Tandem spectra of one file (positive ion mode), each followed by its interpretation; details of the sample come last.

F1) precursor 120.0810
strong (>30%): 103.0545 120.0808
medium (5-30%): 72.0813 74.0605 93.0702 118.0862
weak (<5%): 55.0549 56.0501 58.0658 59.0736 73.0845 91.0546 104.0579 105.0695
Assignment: Composition C8H10N+; not identified further. Retention 0.7 min.
Assigned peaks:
  55.0549 = C4H7+
  56.0501 = C3H6N+
  91.0546 = C7H7+
  93.0702 = C7H9+
  103.0545 = C8H7+
  120.0808 = C8H10N+ precursor

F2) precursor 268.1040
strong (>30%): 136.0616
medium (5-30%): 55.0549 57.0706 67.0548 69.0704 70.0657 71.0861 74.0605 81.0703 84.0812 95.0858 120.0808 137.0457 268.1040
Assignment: Ion formula probably C10H14N5O4+. Retention 1.4 min.
Chance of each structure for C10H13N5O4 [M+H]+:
  Adenosine, Nc1ncnc2c1ncn2C1OC(CO)C(O)C1O (28%)
  2-(hydroxymethyl)-5-(2-imino-1H-purin-9-yl)oxolane-3,4-diol, N=c1nc2c(c[nH]1)ncn2C1OC(CO)C(O)C1O (6%)
  Nc1nncc2c1ncn2C1OC(CO)C(O)C1O (3%)
  something else (63%)
Assigned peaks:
  55.0549 = C4H7+
  57.0706 = C4H9+
  67.0548 = C5H7+
  69.0704 = C5H9+
  70.0657 = C4H8N+
  71.0861 = C5H11+
  74.0605 = C3H8NO+
  81.0703 = C6H9+
  84.0812 = C5H10N+
  95.0858 = C7H11+
  120.0808 = C8H10N+
  136.0616 = C5H6N5+
  137.0457 = C5H5N4O+
  268.1040 = C10H14N5O4+ precursor

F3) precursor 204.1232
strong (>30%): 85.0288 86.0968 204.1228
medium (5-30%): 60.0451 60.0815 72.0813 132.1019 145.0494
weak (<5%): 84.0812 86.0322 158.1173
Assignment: Composition C9H18NO4+; not identified further. Retention 0.6 min.
Assigned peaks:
  60.0451 = C2H6NO+
  60.0815 = C3H10N+
  72.0813 = C4H10N+
  84.0812 = C5H10N+
  85.0288 = C4H5O2+
  86.0968 = C5H12N+
  132.1019 = C6H14NO2+
  145.0494 = C6H9O4+
  158.1173 = C8H16NO2+
  204.1228 = C9H18NO4+ precursor

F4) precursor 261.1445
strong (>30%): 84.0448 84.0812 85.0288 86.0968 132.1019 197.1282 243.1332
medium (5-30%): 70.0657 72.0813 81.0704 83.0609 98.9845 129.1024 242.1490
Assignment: Ion C11H21N2O5+, likely [M+H]+ of C11H20N2O5; structure open. Class: Carboxylic acids and derivatives. Retention 0.7 min.
Chance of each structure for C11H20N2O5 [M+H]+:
  Glu-Leu, CC(C)CC(NC(=O)C(N)CCC(=O)O)C(=O)O (6%)
  glutamylisoleucine, CCC(C)C(NC(=O)C(N)CCC(=O)O)C(=O)O (5%)
  Leu-Glu, CC(C)CC(N)C(=O)NC(CCC(=O)O)C(=O)O (4%)
  something else (85%)
Assigned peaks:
  70.0657 = C4H8N+
  72.0813 = C4H10N+
  81.0704 = C6H9+
  83.0609 = C4H7N2+
  84.0448 = C4H6NO+
  84.0812 = C5H10N+
  85.0288 = C4H5O2+
  86.0968 = C5H12N+
  129.1024 = C6H13N2O+
  132.1019 = C6H14NO2+
  197.1282 = C10H17N2O2+

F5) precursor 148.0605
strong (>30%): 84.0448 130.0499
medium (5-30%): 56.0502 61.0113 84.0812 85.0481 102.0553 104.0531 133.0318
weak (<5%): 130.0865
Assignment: glutamic acid, NC(CCC(=O)O)C(=O)O; C5H9NO4, [M+H]+. No standard was run. Class: Carboxylic acids and derivatives. Retention 0.3 min.
Chance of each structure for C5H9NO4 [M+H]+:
  glutamic acid, NC(CCC(=O)O)C(=O)O (99%)
  something else (1%)
Assigned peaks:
  56.0502 = C3H6N+
  84.0448 = C4H6NO+
  102.0553 = C4H8NO2+
  130.0499 = C5H8NO3+

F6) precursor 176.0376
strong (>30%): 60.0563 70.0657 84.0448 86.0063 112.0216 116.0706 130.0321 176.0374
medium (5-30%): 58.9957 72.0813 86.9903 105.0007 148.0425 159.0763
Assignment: Composition C6H10NO3S+; not identified further. Class: Carboxylic acids and derivatives. Retention 0.4 min.
Assigned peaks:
  58.9957 = C2H3S+
  70.0657 = C4H8N+
  72.0813 = C4H10N+
  84.0448 = C4H6NO+
  86.0063 = C3H4NS+
  86.9903 = C3H3OS+
  105.0007 = C3H5O2S+
  112.0216 = C5H6NS+
  116.0706 = C5H10NO2+
  130.0321 = C5H8NOS+
  148.0425 = C5H10NO2S+
  176.0374 = C6H10NO3S+ precursor

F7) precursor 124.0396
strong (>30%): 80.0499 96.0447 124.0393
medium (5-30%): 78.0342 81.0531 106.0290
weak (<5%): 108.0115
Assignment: Composition C6H6NO2+; not identified further. Class: Pyridines and derivatives. Retention 0.4 min.
Assigned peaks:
  78.0342 = C5H4N+
  80.0499 = C5H6N+
  96.0447 = C5H6NO+
  106.0290 = C6H4NO+
  124.0393 = C6H6NO2+ precursor

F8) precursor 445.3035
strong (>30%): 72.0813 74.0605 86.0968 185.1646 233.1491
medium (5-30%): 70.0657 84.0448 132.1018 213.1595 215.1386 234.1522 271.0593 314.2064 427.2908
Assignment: Ion C21H41N4O6+, likely [M+H]+ of C21H40N4O6; structure open. Retention 2.3 min.
Assigned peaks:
  70.0657 = C4H8N+
  72.0813 = C4H10N+
  74.0605 = C3H8NO+
  84.0448 = C4H6NO+
  86.0968 = C5H12N+
  132.1018 = C6H14NO2+
  185.1646 = C10H21N2O+
  213.1595 = C11H21N2O2+
  215.1386 = C10H19N2O3+
  233.1491 = C10H21N2O4+
  427.2908 = C21H39N4O5+

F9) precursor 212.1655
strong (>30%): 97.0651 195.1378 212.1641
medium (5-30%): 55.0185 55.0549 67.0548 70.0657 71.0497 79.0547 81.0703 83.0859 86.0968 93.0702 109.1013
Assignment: Composition C12H22NO2+; not identified further. Retention 2.3 min.
Assigned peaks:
  55.0185 = C3H3O+
  55.0549 = C4H7+
  67.0548 = C5H7+
  70.0657 = C4H8N+
  71.0497 = C4H7O+
  79.0547 = C6H7+
  81.0703 = C6H9+
  83.0859 = C6H11+
  86.0968 = C5H12N+
  93.0702 = C7H9+
  97.0651 = C6H9O+
  109.1013 = C8H13+
  195.1378 = C12H19O2+
  212.1641 = C12H22NO2+ precursor

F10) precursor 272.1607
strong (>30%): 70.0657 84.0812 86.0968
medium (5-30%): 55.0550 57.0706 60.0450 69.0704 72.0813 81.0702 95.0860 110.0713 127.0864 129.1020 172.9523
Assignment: Ion C12H22N3O4+, likely [M+H]+ of C12H21N3O4; structure open. Retention 0.7 min.
Chance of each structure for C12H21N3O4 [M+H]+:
  Gly-Val-Pro, CC(C)C(NC(=O)CN)C(=O)N1CCCC1C(=O)O (26%)
  something else (74%)
Assigned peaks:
  55.0550 = C4H7+
  57.0706 = C4H9+
  60.0450 = C2H6NO+
  69.0704 = C5H9+
  70.0657 = C4H8N+
  72.0813 = C4H10N+
  81.0702 = C6H9+
  84.0812 = C5H10N+
  86.0968 = C5H12N+
  95.0860 = C7H11+
  110.0713 = C5H8N3+
  127.0864 = C6H11N2O+
  129.1020 = C6H13N2O+

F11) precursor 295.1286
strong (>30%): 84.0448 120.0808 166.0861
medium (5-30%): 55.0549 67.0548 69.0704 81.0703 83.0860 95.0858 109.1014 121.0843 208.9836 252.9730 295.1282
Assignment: Glutamylphenylalanine, NC(CCC(=O)NC(Cc1ccccc1)C(=O)O)C(=O)O; C14H18N2O5, [M+H]+. No standard was run. Class: Carboxylic acids and derivatives. Retention 1.8 min.
Chance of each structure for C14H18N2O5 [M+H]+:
  Glutamylphenylalanine, NC(CCC(=O)NC(Cc1ccccc1)C(=O)O)C(=O)O (100%)
  something else (0%)
Assigned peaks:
  55.0549 = C4H7+
  67.0548 = C5H7+
  69.0704 = C5H9+
  81.0703 = C6H9+
  83.0860 = C6H11+
  84.0448 = C4H6NO+
  95.0858 = C7H11+
  109.1014 = C8H13+
  120.0808 = C8H10N+ phenylalanine immonium
  166.0861 = C9H12NO2+
  295.1282 = C14H19N2O5+ precursor

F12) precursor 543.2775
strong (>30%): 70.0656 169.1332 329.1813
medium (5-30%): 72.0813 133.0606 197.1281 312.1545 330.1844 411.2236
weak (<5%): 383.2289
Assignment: Ion C23H39N6O9+, likely [M+H]+ of C23H38N6O9; structure open. Class: Polypeptides. Retention 1.9 min.
Chance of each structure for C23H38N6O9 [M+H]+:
  CC(C)C(N)C(=O)NC(CC(=O)O)C(=O)N1CCCC1C(=O)NC(C(=O)NC(CC(N)=O)C(=O)O)C(C)C (in silico) (20%)
  something else (80%)
Assigned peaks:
  70.0656 = C4H8N+
  72.0813 = C4H10N+
  133.0606 = C4H9N2O3+
  169.1332 = C9H17N2O+
  197.1281 = C10H17N2O2+
  411.2236 = C19H31N4O6+

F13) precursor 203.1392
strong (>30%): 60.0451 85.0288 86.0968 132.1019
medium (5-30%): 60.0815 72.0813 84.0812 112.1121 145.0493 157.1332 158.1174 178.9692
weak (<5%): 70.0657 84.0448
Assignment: Composition C9H19N2O3+; not identified further. Retention 0.6 min.
Assigned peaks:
  60.0451 = C2H6NO+
  60.0815 = C3H10N+
  70.0657 = C4H8N+
  72.0813 = C4H10N+
  84.0448 = C4H6NO+
  84.0812 = C5H10N+
  85.0288 = C4H5O2+
  86.0968 = C5H12N+
  112.1121 = C7H14N+
  132.1019 = C6H14NO2+
  157.1332 = C8H17N2O+
  158.1174 = C8H16NO2+

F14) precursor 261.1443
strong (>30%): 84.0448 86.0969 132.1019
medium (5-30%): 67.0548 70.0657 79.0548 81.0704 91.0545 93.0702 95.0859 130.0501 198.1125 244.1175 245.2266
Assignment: Level 3: C11H20N2O5 | [M+H]+ | gamma-Glutamylleucine or isomer | CC(C)CC(NC(=O)CCC(N)C(=O)O)C(=O)O. Compound class: Organic acids and derivatives > Carboxylic acids and derivatives. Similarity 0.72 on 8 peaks. Retention 1.8 min.
Assigned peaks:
  84.0448 = C4H6NO+
  86.0969 = C5H12N+
  130.0501 = C5H8NO3+
  132.1019 = C6H14NO2+
  198.1125 = C10H16NO3+
  244.1175 = C11H18NO5+

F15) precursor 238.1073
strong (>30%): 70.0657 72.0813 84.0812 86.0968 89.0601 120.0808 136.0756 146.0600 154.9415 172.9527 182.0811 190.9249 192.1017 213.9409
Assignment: Ion C12H16NO4+, likely [M+H]+ of C12H15NO4; structure open. Class: Carboxylic acids and derivatives. Retention 0.6 min.
Chance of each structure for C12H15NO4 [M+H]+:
  3-(4-hydroxyphenyl)-2-(propanoylamino)propanoic acid, CCC(=O)NC(Cc1ccc(O)cc1)C(=O)O (18%)
  something else (82%)
Assigned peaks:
  70.0657 = C4H8N+
  72.0813 = C4H10N+
  84.0812 = C5H10N+
  86.0968 = C5H12N+
  89.0601 = C4H9O2+
  120.0808 = C8H10N+
  136.0756 = C8H10NO+
  146.0600 = C9H8NO+
  182.0811 = C9H12NO3+
  192.1017 = C11H14NO2+

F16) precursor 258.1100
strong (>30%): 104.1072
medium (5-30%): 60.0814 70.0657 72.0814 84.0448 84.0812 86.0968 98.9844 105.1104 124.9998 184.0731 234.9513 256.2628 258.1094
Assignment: [M+H]+ of C8H20NO6P. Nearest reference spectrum Glycero-3-phosphocholine, O(CC(O)CO)P(=O)([O-])OCC[N+](C)(C)C; the fit is partial, so an isomer is as likely. (Lipids and lipid-like molecules > Glycerophospholipids). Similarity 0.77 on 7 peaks. Retention 0.8 min.
Assigned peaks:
  60.0814 = C3H10N+
  86.0968 = C5H12N+
  98.9844 = H4O4P+
  104.1072 = C5H14NO+
  124.9998 = C2H6O4P+
  184.0731 = C5H15NO4P+
  258.1094 = C8H21NO6P+ precursor

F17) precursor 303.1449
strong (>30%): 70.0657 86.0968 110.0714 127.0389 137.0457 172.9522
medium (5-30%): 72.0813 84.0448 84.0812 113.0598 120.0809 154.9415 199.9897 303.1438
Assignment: Ion C15H19N4O3+, likely [M+H]+ of C15H18N4O3; structure open. Class: Carboxylic acids and derivatives. Retention 0.6 min.
Chance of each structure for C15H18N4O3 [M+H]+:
  Histidinyl-Phenylalanine, NC(Cc1cnc[nH]1)C(=O)NC(Cc1ccccc1)C(=O)O (26%)
  something else (74%)
Assigned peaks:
  70.0657 = C4H8N+
  72.0813 = C4H10N+
  84.0448 = C4H6NO+
  84.0812 = C5H10N+
  86.0968 = C5H12N+
  110.0714 = C5H8N3+
  113.0598 = C6H9O2+
  120.0809 = C8H10N+
  127.0389 = C6H7O3+
  137.0457 = C5H5N4O+
  303.1438 = C15H19N4O3+ precursor

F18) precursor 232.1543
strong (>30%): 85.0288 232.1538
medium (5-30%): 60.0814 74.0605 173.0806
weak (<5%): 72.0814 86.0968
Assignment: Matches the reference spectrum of CAR 4:0: C11H21NO4, ion [M+H]+. Branching and the place of the chain on the backbone are not determined. Class: acylcarnitine. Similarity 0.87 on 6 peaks. Retention 0.6 min.
Assigned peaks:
  60.0814 = C3H10N+
  85.0288 = C4H5O2+
  173.0806 = C8H13O4+
  232.1538 = C11H22NO4+ precursor

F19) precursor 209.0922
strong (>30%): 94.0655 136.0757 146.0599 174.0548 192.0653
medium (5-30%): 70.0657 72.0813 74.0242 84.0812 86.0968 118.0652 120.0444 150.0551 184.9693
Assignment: Formula C10H12N2O3, ion [M+H]+. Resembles Kynurenine (Nc1ccccc1C(=O)CC(N)C(=O)O) but not peak for peak; possibly an isomer. Compound class: Organic oxygen compounds / Organooxygen compounds. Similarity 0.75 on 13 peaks. Retention 0.5 min.
Assigned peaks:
  74.0242 = C2H4NO2+
  94.0655 = C6H8N+
  118.0652 = C8H8N+
  120.0444 = C7H6NO+
  136.0757 = C8H10NO+
  146.0599 = C9H8NO+
  150.0551 = C8H8NO2+
  174.0548 = C10H8NO2+
  192.0653 = C10H10NO3+

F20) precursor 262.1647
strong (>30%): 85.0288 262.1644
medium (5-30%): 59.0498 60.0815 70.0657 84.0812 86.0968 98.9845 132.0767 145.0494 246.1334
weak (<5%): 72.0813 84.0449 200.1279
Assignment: acylcarnitine; CAR 5:0;O; C12H23NO5; [M+H]+. Retention 0.5 min.
Assigned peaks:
  59.0498 = C3H7O+
  60.0815 = C3H10N+
  70.0657 = C4H8N+
  72.0813 = C4H10N+
  84.0449 = C4H6NO+
  84.0812 = C5H10N+
  85.0288 = C4H5O2+
  86.0968 = C5H12N+
  145.0494 = C6H9O4+
  200.1279 = C10H18NO3+
  246.1334 = C11H20NO5+
  262.1644 = C12H24NO5+ precursor

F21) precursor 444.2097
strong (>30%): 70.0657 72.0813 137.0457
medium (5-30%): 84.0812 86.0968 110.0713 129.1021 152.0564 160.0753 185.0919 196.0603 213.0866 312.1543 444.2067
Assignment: Ion C18H30N5O8+, likely [M+H]+ of C18H29N5O8; structure open. Class: Polypeptides. Retention 0.5 min.
Chance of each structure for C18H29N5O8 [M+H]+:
  CC(C)C(NC(=O)C1CCCN1C(=O)C(N)CC(=O)O)C(=O)NC(CC(N)=O)C(=O)O (in silico) (18%)
  something else (82%)
Assigned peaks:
  70.0657 = C4H8N+
  72.0813 = C4H10N+
  84.0812 = C5H10N+
  86.0968 = C5H12N+
  110.0713 = C5H8N3+
  129.1021 = C6H13N2O+
  160.0753 = C10H10NO+
  185.0919 = C8H13N2O3+
  196.0603 = C9H10NO4+
  213.0866 = C9H13N2O4+
  444.2067 = C18H30N5O8+ precursor

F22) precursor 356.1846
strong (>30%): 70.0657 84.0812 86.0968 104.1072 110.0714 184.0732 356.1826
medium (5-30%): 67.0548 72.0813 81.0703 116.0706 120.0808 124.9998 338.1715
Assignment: Precursor ion composition C21H26NO4+; no structure assigned. Retention 2.3 min.
Assigned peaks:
  67.0548 = C5H7+
  70.0657 = C4H8N+
  72.0813 = C4H10N+
  81.0703 = C6H9+
  84.0812 = C5H10N+
  86.0968 = C5H12N+
  104.1072 = C5H14NO+
  116.0706 = C5H10NO2+
  120.0808 = C8H10N+
  184.0732 = C9H12O4+•
  356.1826 = C21H26NO4+ precursor

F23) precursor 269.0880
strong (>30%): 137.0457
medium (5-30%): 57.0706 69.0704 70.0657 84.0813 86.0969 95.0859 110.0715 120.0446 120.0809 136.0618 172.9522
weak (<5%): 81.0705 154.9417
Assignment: Ion C10H13N4O5+, likely [M+H]+ of C10H12N4O5; structure open. Retention 0.7 min.
Chance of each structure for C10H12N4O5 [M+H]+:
  Inosine, O=c1nc[nH]c2c1ncn2C1OC(CO)C(O)C1O (48%)
  Allopurinol riboside, OCC1OC(n2ncc3c(O)ncnc32)C(O)C1O (12%)
  something else (40%)
Assigned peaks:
  57.0706 = C4H9+
  69.0704 = C5H9+
  70.0657 = C4H8N+
  81.0705 = C6H9+
  84.0813 = C5H10N+
  95.0859 = C7H11+
  110.0715 = C5H8N3+
  120.0446 = C7H6NO+
  120.0809 = C8H10N+
  137.0457 = C5H5N4O+

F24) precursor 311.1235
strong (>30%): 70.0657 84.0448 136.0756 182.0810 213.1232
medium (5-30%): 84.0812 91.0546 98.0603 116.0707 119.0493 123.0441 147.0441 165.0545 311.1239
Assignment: Glutamyltyrosine, NC(CCC(=O)NC(Cc1ccc(O)cc1)C(=O)O)C(=O)O; C14H18N2O6, [M+H]+. No standard was run. Class: Carboxylic acids and derivatives. Retention 0.5 min.
Chance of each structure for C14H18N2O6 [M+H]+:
  Glutamyltyrosine, NC(CCC(=O)NC(Cc1ccc(O)cc1)C(=O)O)C(=O)O (92%)
  something else (8%)
Assigned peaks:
  70.0657 = C4H8N+
  84.0448 = C4H6NO+
  84.0812 = C5H10N+
  91.0546 = C7H7+ benzyl/tropylium
  98.0603 = C5H8NO+
  116.0707 = C5H10NO2+
  119.0493 = C8H7O+
  123.0441 = C7H7O2+
  136.0756 = C8H10NO+ tyrosine immonium
  147.0441 = C9H7O2+
  165.0545 = C9H9O3+
  182.0810 = C9H12NO3+
  213.1232 = C10H17N2O3+
  311.1239 = C14H19N2O6+ precursor

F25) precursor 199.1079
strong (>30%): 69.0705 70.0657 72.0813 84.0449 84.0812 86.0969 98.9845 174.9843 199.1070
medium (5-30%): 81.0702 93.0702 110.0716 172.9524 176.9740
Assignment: Composition C9H15N2O3+; not identified further. Retention 0.5 min.
Assigned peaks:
  69.0705 = C5H9+
  70.0657 = C4H8N+
  72.0813 = C4H10N+
  81.0702 = C6H9+
  84.0449 = C4H6NO+
  84.0812 = C5H10N+
  86.0969 = C5H12N+
  93.0702 = C7H9+
  199.1070 = C9H15N2O3+ precursor

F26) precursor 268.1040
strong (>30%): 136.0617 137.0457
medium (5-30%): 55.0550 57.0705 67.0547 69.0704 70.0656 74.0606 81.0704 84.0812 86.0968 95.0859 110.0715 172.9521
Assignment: Ion formula probably C10H14N5O4+. Retention 0.9 min.
Chance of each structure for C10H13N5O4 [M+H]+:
  Adenosine, Nc1ncnc2c1ncn2C1OC(CO)C(O)C1O (38%)
  2-(hydroxymethyl)-5-(2-imino-1H-purin-9-yl)oxolane-3,4-diol, N=c1nc2c(c[nH]1)ncn2C1OC(CO)C(O)C1O (3%)
  something else (59%)
Assigned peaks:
  55.0550 = C4H7+
  57.0705 = C4H9+
  67.0547 = C5H7+
  69.0704 = C5H9+
  70.0656 = C4H8N+
  74.0606 = C3H8NO+
  81.0704 = C6H9+
  84.0812 = C5H10N+
  95.0859 = C7H11+
  110.0715 = C5H8N3+
  136.0617 = C5H6N5+
  137.0457 = C5H5N4O+

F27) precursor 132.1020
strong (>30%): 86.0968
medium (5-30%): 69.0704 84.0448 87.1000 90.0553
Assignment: Ion C6H14NO2+, likely [M+H]+ of C6H13NO2; structure open. Class: Carboxylic acids and derivatives. Retention 0.9 min.
Chance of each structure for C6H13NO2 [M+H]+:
  Leucine, CC(C)CC(N)C(=O)O (47%)
  Isoleucine, CCC(C)C(N)C(=O)O (5%)
  something else (48%)
Assigned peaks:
  69.0704 = C5H9+
  84.0448 = C4H6NO+
  86.0968 = C5H12N+
  90.0553 = C3H8NO2+

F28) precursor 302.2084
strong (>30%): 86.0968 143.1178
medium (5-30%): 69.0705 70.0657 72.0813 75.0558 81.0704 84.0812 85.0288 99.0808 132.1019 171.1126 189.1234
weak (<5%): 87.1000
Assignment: Ion C14H28N3O4+, likely [M+H]+ of C14H27N3O4; structure open. Retention 2.3 min.
Chance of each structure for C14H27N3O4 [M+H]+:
  Gly-Ile-Ile, CCC(C)C(NC(=O)C(NC(=O)CN)C(C)CC)C(=O)O (17%)
  Gly-Leu-Ile, CCC(C)C(NC(=O)C(CC(C)C)NC(=O)CN)C(=O)O (5%)
  Gly-Ile-Leu, CCC(C)C(NC(=O)CN)C(=O)NC(CC(C)C)C(=O)O (4%)
  something else (74%)
Assigned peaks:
  69.0705 = C5H9+
  70.0657 = C4H8N+
  72.0813 = C4H10N+
  75.0558 = C2H7N2O+
  81.0704 = C6H9+
  84.0812 = C5H10N+
  85.0288 = C4H5O2+
  86.0968 = C5H12N+
  99.0808 = C6H11O+
  132.1019 = C6H14NO2+
  143.1178 = C7H15N2O+
  171.1126 = C8H15N2O2+
  189.1234 = C8H17N2O3+

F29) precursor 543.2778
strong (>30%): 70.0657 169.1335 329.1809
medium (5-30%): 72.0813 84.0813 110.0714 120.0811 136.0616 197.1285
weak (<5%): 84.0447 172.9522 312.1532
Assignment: Ion C23H39N6O9+, likely [M+H]+ of C23H38N6O9; structure open. Class: Polypeptides. Retention 0.7 min.
Chance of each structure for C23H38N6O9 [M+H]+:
  CC(C)C(N)C(=O)NC(CC(=O)O)C(=O)N1CCCC1C(=O)NC(C(=O)NC(CC(N)=O)C(=O)O)C(C)C (in silico) (20%)
  something else (80%)
Assigned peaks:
  70.0657 = C4H8N+
  72.0813 = C4H10N+
  84.0447 = C4H6NO+
  84.0813 = C5H10N+
  110.0714 = C5H8N3+
  120.0811 = C8H10N+
  169.1335 = C9H17N2O+
  197.1285 = C10H17N2O2+
  329.1809 = C13H29O9+

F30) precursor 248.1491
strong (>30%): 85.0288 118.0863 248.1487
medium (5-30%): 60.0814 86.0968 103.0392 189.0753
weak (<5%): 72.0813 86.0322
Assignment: Lipid: CAR 4:0;O (C11H21NO5, [M+H]+). Only the carbons, unsaturation and extra oxygens of the chain are known. Retention 0.4 min.
Assigned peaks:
  60.0814 = C3H10N+
  72.0813 = C4H10N+
  85.0288 = C4H5O2+
  86.0968 = C5H12N+
  103.0392 = C4H7O3+
  118.0863 = C5H12NO2+
  189.0753 = C8H13O5+
  248.1487 = C11H22NO5+ precursor

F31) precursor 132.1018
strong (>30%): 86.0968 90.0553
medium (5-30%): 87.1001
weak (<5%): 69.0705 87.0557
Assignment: Ion C6H14NO2+, likely [M+H]+ of C6H13NO2; structure open. Class: Carboxylic acids and derivatives. Retention 0.4 min.
Chance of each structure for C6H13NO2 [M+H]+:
  2-(propan-2-ylamino)propanoic acid, CC(C)NC(C)C(=O)O (5%)
  Leucine, CC(C)CC(N)C(=O)O (5%)
  something else (90%)
Assigned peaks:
  69.0705 = C5H9+
  86.0968 = C5H12N+
  90.0553 = C3H8NO2+

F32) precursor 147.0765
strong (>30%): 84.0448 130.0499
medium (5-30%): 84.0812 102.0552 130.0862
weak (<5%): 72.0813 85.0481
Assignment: [M+H]+ of Glutamine (C5H10N2O3); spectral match. N=C(O)CCC(N)C(=O)O. Compound class: Carboxylic acids and derivatives. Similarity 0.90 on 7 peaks. Retention 0.3 min.
Assigned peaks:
  84.0448 = C4H6NO+
  102.0552 = C4H8NO2+
  130.0499 = C5H8NO3+

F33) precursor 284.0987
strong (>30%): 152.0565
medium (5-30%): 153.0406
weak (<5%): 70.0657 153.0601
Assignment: Level 2: Guanosine | C10H13N5O5 | [M+H]+ | Nc1nc2c(ncn2C2OC(CO)C(O)C2O)c(=O)[nH]1 The isomer 9-pentofuranosyl-9H-purin-6-amine 1-oxide (N=c1c2ncn(C3OC(CO)C(O)C3O)c2ncn1O) fits about as well. Belongs to Nucleosides, nucleotides, and analogues > Purine nucleosides. Retention 0.4 min.
Assigned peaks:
  152.0565 = C5H6N5O+
  153.0406 = C5H5N4O2+

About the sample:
Organism: Mus musculus
Mass spectrometer: Q Exactive Plus
Preparation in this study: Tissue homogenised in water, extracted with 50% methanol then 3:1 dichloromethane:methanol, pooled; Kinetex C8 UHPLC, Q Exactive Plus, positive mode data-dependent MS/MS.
Run details: method: C8 column, positive mode, Q Exactive Plus; health: acute Chagas disease; treatment: infected, vehicle (water); material: oesophagus; strain: C3H/HeJ; time: 17 days after infection
Dataset: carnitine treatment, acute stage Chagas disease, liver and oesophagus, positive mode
